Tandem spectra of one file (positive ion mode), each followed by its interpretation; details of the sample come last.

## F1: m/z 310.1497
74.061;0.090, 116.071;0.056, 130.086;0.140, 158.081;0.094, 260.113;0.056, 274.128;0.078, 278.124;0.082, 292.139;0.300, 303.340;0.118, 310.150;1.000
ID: C12H24NO8+; most likely C12H23NO8 as [M+H]+. No structure assigned. Likely class: Organooxygen compounds. (p = 0.95). RT 0.8 min.
Annotated peaks: 74.061 C3H8NO+; 116.071 C5H10NO2+; 130.086 C6H12NO2+; 158.081 C7H12NO3+; 260.113 C11H18NO6+ (CH6O2 lost); 278.124 C11H20NO7+ (CH4O lost); 292.139 C12H22NO7+ (H2O lost); 310.150 precursor

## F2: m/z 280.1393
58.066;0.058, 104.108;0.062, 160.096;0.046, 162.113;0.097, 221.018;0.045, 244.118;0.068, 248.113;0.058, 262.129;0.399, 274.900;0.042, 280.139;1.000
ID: Tentative composition C11H22NO7+. (p = 0.72). RT 1.0 min.
Possible structures for C11H21NO7 [M+H]+ (probability): CC(=O)NC1C(O)CC(C)(O)OC1C(O)C(O)CO (0.04); O=CC(NCCCCC(=O)O)C(O)C(O)C(O)CO (0.03); N-(1-deoxy-fructopyranos-1-yl)-valine betaine, CC(C)C(NCC1(O)OCC(O)C(O)C1O)C(=O)O (0.03); none of these (0.90)
Annotated peaks: 58.066 C3H8N+; 104.108 C5H14NO+; 160.096 C7H14NO3+; 162.113 C7H16NO3+; 244.118 C11H18NO5+ (2 H2O lost); 248.113 C10H18NO6+ (CH4O lost); 262.129 C11H20NO6+ (H2O lost); 280.139 precursor

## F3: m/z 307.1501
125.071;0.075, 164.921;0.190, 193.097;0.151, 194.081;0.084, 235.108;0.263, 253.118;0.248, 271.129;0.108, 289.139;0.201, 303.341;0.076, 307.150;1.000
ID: C12H23N2O7+; most likely C12H22N2O7 as [M+H]+. No structure assigned. (p = 0.92). RT 1.0 min.
Annotated peaks: 125.071 C6H9N2O+; 193.097 C10H13N2O2+; 194.081 C10H12NO3+; 235.108 C12H15N2O3+ (H8O4 lost); 253.118 C12H17N2O4+ (3 H2O lost); 271.129 C12H19N2O5+ (2 H2O lost); 307.150 precursor

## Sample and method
Listed for the study as a whole: Synechococcus, environmental samples
MS platform: Orbitrap QExactive HF
Preparation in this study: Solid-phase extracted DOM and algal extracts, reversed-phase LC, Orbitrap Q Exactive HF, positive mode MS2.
Material: mixture of algal extract and marine DOM
Title: DOM Interlab-LCMS 2021 - lab15
Repository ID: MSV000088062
